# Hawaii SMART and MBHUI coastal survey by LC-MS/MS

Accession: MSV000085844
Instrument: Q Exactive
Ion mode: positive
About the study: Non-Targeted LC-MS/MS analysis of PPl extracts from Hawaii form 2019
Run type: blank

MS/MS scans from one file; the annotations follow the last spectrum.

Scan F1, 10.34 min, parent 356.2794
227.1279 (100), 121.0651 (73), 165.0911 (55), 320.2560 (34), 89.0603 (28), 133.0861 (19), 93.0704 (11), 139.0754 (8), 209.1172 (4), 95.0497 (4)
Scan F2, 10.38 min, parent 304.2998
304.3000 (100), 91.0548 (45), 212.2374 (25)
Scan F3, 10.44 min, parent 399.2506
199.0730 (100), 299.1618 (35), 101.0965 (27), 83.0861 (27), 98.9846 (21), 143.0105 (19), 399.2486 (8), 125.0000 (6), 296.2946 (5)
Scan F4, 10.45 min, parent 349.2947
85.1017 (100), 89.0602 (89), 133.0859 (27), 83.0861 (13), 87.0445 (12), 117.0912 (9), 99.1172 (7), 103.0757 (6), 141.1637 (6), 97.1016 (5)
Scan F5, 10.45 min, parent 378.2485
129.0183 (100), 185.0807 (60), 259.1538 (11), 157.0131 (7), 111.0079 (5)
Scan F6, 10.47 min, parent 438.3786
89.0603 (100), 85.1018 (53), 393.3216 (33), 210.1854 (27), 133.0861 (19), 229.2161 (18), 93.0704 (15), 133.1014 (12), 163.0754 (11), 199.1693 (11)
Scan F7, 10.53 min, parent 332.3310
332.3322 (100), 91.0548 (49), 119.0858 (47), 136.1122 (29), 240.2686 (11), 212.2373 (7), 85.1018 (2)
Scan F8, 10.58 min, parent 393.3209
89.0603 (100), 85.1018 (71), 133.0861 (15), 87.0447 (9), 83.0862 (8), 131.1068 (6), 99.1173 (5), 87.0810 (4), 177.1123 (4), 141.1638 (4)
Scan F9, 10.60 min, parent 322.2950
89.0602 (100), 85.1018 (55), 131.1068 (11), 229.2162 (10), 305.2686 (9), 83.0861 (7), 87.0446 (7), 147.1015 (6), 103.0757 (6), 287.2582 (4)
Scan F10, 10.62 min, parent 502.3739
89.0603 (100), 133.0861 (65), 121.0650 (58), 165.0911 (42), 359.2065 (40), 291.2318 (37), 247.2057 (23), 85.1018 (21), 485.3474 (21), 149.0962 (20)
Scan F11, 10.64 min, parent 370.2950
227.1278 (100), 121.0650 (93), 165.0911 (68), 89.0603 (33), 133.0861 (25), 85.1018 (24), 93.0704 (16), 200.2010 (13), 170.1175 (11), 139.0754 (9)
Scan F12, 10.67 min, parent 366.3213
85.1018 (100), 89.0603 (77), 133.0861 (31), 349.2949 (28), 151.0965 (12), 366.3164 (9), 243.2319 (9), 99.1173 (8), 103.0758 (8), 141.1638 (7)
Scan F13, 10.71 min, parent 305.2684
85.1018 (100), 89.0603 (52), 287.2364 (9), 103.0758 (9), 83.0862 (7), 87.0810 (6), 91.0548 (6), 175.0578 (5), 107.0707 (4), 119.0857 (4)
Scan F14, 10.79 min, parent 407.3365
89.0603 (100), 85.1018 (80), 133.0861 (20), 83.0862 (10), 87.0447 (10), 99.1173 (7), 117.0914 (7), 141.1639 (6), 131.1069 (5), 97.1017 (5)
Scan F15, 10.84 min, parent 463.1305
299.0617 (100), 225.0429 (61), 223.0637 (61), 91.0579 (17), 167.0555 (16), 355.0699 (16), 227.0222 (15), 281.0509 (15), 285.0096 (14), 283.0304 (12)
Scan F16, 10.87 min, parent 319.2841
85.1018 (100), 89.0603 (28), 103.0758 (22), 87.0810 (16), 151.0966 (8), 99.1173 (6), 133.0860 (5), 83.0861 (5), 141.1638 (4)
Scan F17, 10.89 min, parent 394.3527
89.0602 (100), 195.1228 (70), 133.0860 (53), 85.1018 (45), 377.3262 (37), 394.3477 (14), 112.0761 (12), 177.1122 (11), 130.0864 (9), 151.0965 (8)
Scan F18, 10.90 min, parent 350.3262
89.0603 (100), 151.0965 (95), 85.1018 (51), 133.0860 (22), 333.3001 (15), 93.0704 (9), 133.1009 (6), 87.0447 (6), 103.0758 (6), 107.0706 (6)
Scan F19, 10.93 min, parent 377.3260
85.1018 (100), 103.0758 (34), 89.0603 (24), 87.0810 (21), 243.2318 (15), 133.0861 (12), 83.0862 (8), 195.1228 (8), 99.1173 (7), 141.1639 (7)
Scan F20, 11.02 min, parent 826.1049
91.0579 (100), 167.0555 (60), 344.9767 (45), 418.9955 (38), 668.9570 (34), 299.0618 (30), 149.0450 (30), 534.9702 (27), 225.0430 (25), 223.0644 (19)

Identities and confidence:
F1 (356.2794): C20H38NO4+; most likely C20H34O4 as [M+NH4]+. No structure assigned.
Fragment ions: 93.0704 C7H9+ | 95.0497 C6H7O+ | 121.0651 C8H9O+ | 139.0754 C8H11O2+ | 165.0911 C10H13O2+ loss of C10H25NO2 | 227.1279 C12H19O4+ loss of C8H19N
Candidates for C20H34O4 [M+NH4]+, with the chance of each: 49% CC(C)(C)CC(C)(C)c1ccc(OCCOCCOCCO)cc1 | 51% something else
F2 (304.2998): Benzododecinium, CCCCCCCCCCCC[N+](C)(C)Cc1ccccc1 or a close isomer (C21H38N, [M]+). Likely class: Benzene and substituted derivatives.
Fragment ions: 91.0548 C7H7+ | 212.2374 C14H30N+ loss of C7H8 | 304.3000 C21H38N+ precursor
Candidates for C21H38N [M]+, with the chance of each: 97% Benzododecinium, CCCCCCCCCCCC[N+](C)(C)Cc1ccccc1 | 3% something else
F3 (399.2506): C18H39O7P, [M+H]+: Tri(butoxyethyl)phosphate or an isomer (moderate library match). CCCCOCCOP(=O)(OCCOCCCC)OCCOCCCC.
Fragment ions: 83.0861 C6H11+ | 98.9846 H4O4P+ | 101.0965 C6H13O+ | 125.0000 C2H6O4P+ | 143.0105 C2H8O5P+ | 199.0730 C6H16O5P+ | 399.2486 C18H40O7P+ precursor
F4 (349.2947): The ion is C19H41O5+.
Fragment ions: 83.0861 C6H11+ | 85.1017 C6H13+ | 87.0445 C4H7O2+ | 97.1016 C7H13+ | 99.1172 C7H15+ | 103.0757 C5H11O2+ | 117.0912 C6H13O2+ | 141.1637 C10H21+
F5 (378.2485): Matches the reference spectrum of Tributyl citrate. Formula C18H32O7, ion [M+NH4]+, structure CCCCOC(=O)CC(O)(CC(=O)OCCCC)C(=O)OCCCC.
Fragment ions: 111.0079 C5H3O3+ | 129.0183 C5H5O4+ | 157.0131 C6H5O5+ | 185.0807 C9H13O4+ loss of C9H23NO3
F6 (438.3786): The ion is C23H52NO6+.
Fragment ions: 85.1018 C6H13+ | 93.0704 C7H9+ | 133.1014 C10H13+ | 199.1693 C12H23O2+ | 210.1854 C13H24NO+ | 393.3216 C21H45O6+ loss of C2H7N
F7 (332.3310): The ion is C23H42N+.
Fragment ions: 85.1018 C6H13+ | 91.0548 C7H7+ | 119.0858 C9H11+ | 136.1122 C9H14N+ loss of C14H28 | 212.2373 C14H30N+ loss of C9H12 | 240.2686 C16H34N+ loss of C7H8 | 332.3322 C23H42N+ precursor
F8 (393.3209): The ion is C21H45O6+.
Fragment ions: 83.0862 C6H11+ | 85.1018 C6H13+ | 87.0447 C4H7O2+ | 87.0810 C5H11O+ | 99.1173 C7H15+ | 131.1068 C7H15O2+ | 141.1638 C10H21+
F9 (322.2950): C17H40NO4+; most likely C17H36O4 as [M+NH4]+. No structure assigned.
Fragment ions: 83.0861 C6H11+ | 85.1018 C6H13+ | 87.0446 C4H7O2+ | 103.0757 C5H11O2+ | 131.1068 C7H15O2+ loss of C10H25NO2 | 147.1015 C7H15O3+ loss of C10H25NO | 229.2162 C14H29O2+ loss of C3H11NO2 | 287.2582 C17H35O3+ loss of H2O + NH3
Candidates for C17H36O4 [M+NH4]+, with the chance of each: 16% CCCCCCCCCCOCCOCCOCC(C)O (in silico) | 84% something else
F10 (502.3739): The ion is C27H52NO7+.
Fragment ions: 85.1018 C6H13+ | 121.0650 C8H9O+ | 149.0962 C10H13O+ | 165.0911 C10H13O2+ | 247.2057 C17H27O+ | 359.2065 C18H31O7+ loss of C9H21N | 485.3474 C27H49O7+ loss of NH3
F11 (370.2950): The ion is C21H40NO4+. Likely class: Phenol ethers.
Fragment ions: 85.1018 C6H13+ | 93.0704 C7H9+ | 121.0650 C8H9O+ | 139.0754 C8H11O2+ | 165.0911 C10H13O2+ | 170.1175 C9H16NO2+ | 200.2010 C12H26NO+ loss of C9H14O3 | 227.1278 C12H19O4+ loss of C9H21N
F12 (366.3213): C19H44NO5+; most likely C19H40O5 as [M+NH4]+. No structure assigned. Likely class: Organooxygen compounds.
Fragment ions: 85.1018 C6H13+ | 99.1173 C7H15+ | 103.0758 C5H11O2+ | 141.1638 C10H21+ | 151.0965 C6H15O4+ | 349.2949 C19H41O5+ loss of NH3
F13 (305.2684): C17H37O4+; most likely C17H36O4 as [M+H]+. No structure assigned.
Fragment ions: 83.0862 C6H11+ | 85.1018 C6H13+ | 87.0810 C5H11O+ | 91.0548 C7H7+ | 103.0758 C5H11O2+ | 107.0707 C4H11O3+ loss of C13H26O | 119.0857 C9H11+ loss of C8H26O4
F14 (407.3365): [M+H]+ of C22H46O6. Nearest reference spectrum Laureth-5, CCCCCCCCCCCCOCCOCCOCCOCCOCCO; the fit is partial, so an isomer is as likely. Chain isomers are possible.
Fragment ions: 83.0862 C6H11+ | 85.1018 C6H13+ | 87.0447 C4H7O2+ | 97.1017 C7H13+ | 99.1173 C7H15+ | 117.0914 C6H13O2+
F15 (463.1305): Level 2: C23H25F3N2O5S | [M+H-2H2O]+ | CC1CN(c2ccc(OC(F)(F)F)cc2)CC(C)N1S(=O)(=O)c1cccc2c1CC(C(=O)O)C2.
Fragment ions: 91.0579 C4H11S+ | 281.0509 C16H11NO2S+• | 283.0304 C15H9NO3S+• | 299.0617 C16H13NO3S+• | 355.0699 C19H10F3N2O2+ loss of C4H12OS
F16 (319.2841): The ion is C18H39O4+.
Fragment ions: 83.0861 C6H11+ | 85.1018 C6H13+ | 87.0810 C5H11O+ | 99.1173 C7H15+ | 103.0758 C5H11O2+ | 141.1638 C10H21+ loss of C8H18O4 | 151.0966 C6H15O4+ loss of C12H24
F17 (394.3527): C21H48NO5+; most likely C21H44O5 as [M+NH4]+. No structure assigned. Likely class: Organooxygen compounds.
Fragment ions: 85.1018 C6H13+ | 151.0965 C6H15O4+ | 195.1228 C8H19O5+ loss of C13H29N | 377.3262 C21H45O5+ loss of NH3
Candidates for C21H44O5 [M+NH4]+, with the chance of each: 39% 2-[2-[2-(2-tridecoxyethoxy)ethoxy]ethoxy]ethanol, CCCCCCCCCCCCCOCCOCCOCCOCCO | 11% 2-[2-[2-[2-(11-methyldodecoxy)ethoxy]ethoxy]ethoxy]ethanol, CC(C)CCCCCCCCCCOCCOCCOCCOCCO | 3% CCCCCCCCCC(C)CCOCCOCCOCCOCCO (in silico) | 47% something else
F18 (350.3262): C19H44NO4+; most likely C19H40O4 as [M+NH4]+. No structure assigned. Likely class: Organooxygen compounds.
Fragment ions: 85.1018 C6H13+ | 87.0447 C4H7O2+ | 93.0704 C7H9+ | 103.0758 C5H11O2+ | 107.0706 C4H11O3+ | 133.1009 C10H13+ | 151.0965 C6H15O4+ loss of C13H29N | 333.3001 C19H41O4+ loss of NH3
Candidates for C19H40O4 [M+NH4]+, with the chance of each: 46% 2-[2-(2-tridecoxyethoxy)ethoxy]ethanol, CCCCCCCCCCCCCOCCOCCOCCO | 5% 2-[2-[2-(11-methyldodecoxy)ethoxy]ethoxy]ethanol, CC(C)CCCCCCCCCCOCCOCCOCCO | 3% CCCCCCCCCCCCOCCCOCCOCCO (in silico) | 46% something else
F19 (377.3260): C21H45O5+; most likely C21H44O5 as [M+H]+. No structure assigned.
Fragment ions: 83.0862 C6H11+ | 85.1018 C6H13+ | 87.0810 C5H11O+ | 99.1173 C7H15+ | 103.0758 C5H11O2+ | 141.1639 C10H21+ | 195.1228 C8H19O5+ loss of C13H26 | 243.2318 C15H31O2+ loss of C6H14O3
F20 (826.1049): Not annotated.
